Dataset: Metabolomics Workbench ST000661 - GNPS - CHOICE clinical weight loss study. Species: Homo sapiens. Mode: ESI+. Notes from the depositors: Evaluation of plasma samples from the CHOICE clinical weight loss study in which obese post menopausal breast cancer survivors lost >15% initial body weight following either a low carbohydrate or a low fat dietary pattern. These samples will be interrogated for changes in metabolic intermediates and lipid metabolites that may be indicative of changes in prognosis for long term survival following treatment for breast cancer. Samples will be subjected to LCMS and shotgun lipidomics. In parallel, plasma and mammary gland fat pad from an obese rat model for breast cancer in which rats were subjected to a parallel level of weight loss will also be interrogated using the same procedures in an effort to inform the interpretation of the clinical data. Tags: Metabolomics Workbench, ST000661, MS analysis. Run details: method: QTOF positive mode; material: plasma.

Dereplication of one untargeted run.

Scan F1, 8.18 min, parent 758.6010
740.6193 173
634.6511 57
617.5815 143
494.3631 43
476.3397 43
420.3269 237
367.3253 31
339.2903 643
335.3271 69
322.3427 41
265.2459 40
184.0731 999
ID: Composition C43H85NO7P+; not identified further. (p = 0.99).
Assigned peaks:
  184.0731 C5H15NO4P+
  339.2903 C21H39O3+
  494.3631 C25H53NO6P+
  634.6511 C42H84NO2+

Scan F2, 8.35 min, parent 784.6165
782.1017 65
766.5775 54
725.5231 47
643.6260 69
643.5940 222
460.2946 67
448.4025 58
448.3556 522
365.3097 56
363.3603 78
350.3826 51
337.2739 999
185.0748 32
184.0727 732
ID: Composition C45H87NO7P+; not identified further. Class: Glycerophospholipids. (p = 0.97).
Assigned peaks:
  184.0727 C5H15NO4P+
  337.2739 C21H37O3+
  448.3556 C24H51NO4P+

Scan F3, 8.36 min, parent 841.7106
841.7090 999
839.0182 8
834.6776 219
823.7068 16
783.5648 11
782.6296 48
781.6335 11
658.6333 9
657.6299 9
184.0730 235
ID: Fragments are those of a sphingomyelin. Mass fits SM 44:2;O2, C49H97N2O6P, as [M+H]+. Only the total of carbons and double bonds is known.
Assigned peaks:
  184.0730 C5H15NO4P+
  823.7068 C49H96N2O5P+
  841.7090 C49H98N2O6P+ precursor

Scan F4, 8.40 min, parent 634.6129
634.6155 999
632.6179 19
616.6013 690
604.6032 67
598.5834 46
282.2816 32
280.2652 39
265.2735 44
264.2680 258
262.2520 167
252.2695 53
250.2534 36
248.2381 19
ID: Level 3: Cer 41:2;O2 | C41H79NO3 | [M+H]+. Sum composition; the individual chains are not resolved.
Assigned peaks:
  250.2534 C17H32N+
  252.2695 C17H34N+
  264.2680 C18H34N+
  280.2652 C18H34NO+
  604.6032 C40H78NO2+
  616.6013 C41H78NO2+
  634.6155 C41H80NO3+ precursor

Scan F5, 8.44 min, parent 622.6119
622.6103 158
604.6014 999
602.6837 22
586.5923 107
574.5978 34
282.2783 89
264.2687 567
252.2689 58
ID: Lipid: Cer 18:1;O2/22:0 (C40H79NO3, [M+H]+).
Assigned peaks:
  252.2689 C17H34N+
  264.2687 C18H34N+
  282.2783 C18H36NO+
  586.5923 C40H76NO+
  604.6014 C40H78NO2+
  622.6103 C40H80NO3+ precursor

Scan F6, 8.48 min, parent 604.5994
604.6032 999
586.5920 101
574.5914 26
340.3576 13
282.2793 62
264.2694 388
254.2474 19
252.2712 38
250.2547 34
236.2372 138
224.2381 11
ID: Composition C40H78NO2+; not identified further. (p = 0.99).
Assigned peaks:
  236.2372 C16H30N+
  254.2474 C16H32NO+
  264.2694 C18H34N+
  282.2793 C18H36NO+
  574.5914 C39H76NO+
  586.5920 C40H76NO+
  604.6032 C40H78NO2+ precursor

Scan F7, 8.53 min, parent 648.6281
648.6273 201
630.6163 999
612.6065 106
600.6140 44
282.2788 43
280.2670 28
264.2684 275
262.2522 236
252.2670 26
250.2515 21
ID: Composition C42H82NO3+; not identified further. (p = 1.00).
Assigned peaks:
  262.2522 C18H32N+
  264.2684 C18H34N+
  282.2788 C18H36NO+
  612.6065 C42H78NO+
  630.6163 C42H80NO2+
  648.6273 C42H82NO3+ precursor

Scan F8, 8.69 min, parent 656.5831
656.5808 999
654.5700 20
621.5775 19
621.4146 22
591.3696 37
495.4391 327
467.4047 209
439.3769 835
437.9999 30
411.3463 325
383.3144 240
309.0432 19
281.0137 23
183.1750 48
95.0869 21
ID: [M+NH4]+ of TG 36:0, C39H74O6 (rule-based lipid annotation). Only the total of carbons and double bonds is known.
Assigned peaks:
  183.1750 C12H23O+
  383.3144 C23H43O4+
  411.3463 C25H47O4+
  439.3769 C27H51O4+
  495.4391 C31H59O4+
  656.5808 C39H78NO6+ precursor

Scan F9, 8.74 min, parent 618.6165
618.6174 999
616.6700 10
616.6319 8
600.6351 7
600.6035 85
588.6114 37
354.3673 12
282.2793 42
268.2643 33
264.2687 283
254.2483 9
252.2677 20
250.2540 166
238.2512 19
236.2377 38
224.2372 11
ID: Composition C41H80NO2+; not identified further. (p = 1.00).
Assigned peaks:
  236.2377 C16H30N+
  250.2540 C17H32N+
  252.2677 C17H34N+
  264.2687 C18H34N+
  268.2643 C17H34NO+
  282.2793 C18H36NO+
  588.6114 C40H78NO+
  618.6174 C41H80NO2+ precursor

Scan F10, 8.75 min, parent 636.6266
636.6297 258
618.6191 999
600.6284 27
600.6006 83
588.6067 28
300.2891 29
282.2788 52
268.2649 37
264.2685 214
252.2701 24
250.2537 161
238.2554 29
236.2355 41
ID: C41H82NO3+; most likely C41H81NO3 as [M+H]+. No structure assigned. (p = 0.98).
Assigned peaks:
  250.2537 C17H32N+
  264.2685 C18H34N+
  282.2788 C18H36NO+
  618.6191 C41H80NO2+
  636.6297 C41H82NO3+ precursor

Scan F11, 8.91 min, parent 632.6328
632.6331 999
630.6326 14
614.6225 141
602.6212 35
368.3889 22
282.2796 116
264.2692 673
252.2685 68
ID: Composition C42H82NO2+; not identified further. (p = 1.00).
Assigned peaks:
  252.2685 C17H34N+
  264.2692 C18H34N+
  282.2796 C18H36NO+
  614.6225 C42H80NO+
  632.6331 C42H82NO2+ precursor

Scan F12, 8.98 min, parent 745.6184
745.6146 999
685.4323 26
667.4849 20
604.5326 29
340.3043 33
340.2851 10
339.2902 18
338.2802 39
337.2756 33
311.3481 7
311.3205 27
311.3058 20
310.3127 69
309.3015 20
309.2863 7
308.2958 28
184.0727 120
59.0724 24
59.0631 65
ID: sphingomyelin; SM 37:1;O2; C42H85N2O6P; [M+H]+. Only the total of carbons and double bonds is known.
Assigned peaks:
  184.0727 C5H15NO4P+
  308.2958 C20H38NO+
  311.3058 C19H39N2O+
  339.2902 C21H39O3+
  745.6146 C42H86N2O6P+ precursor
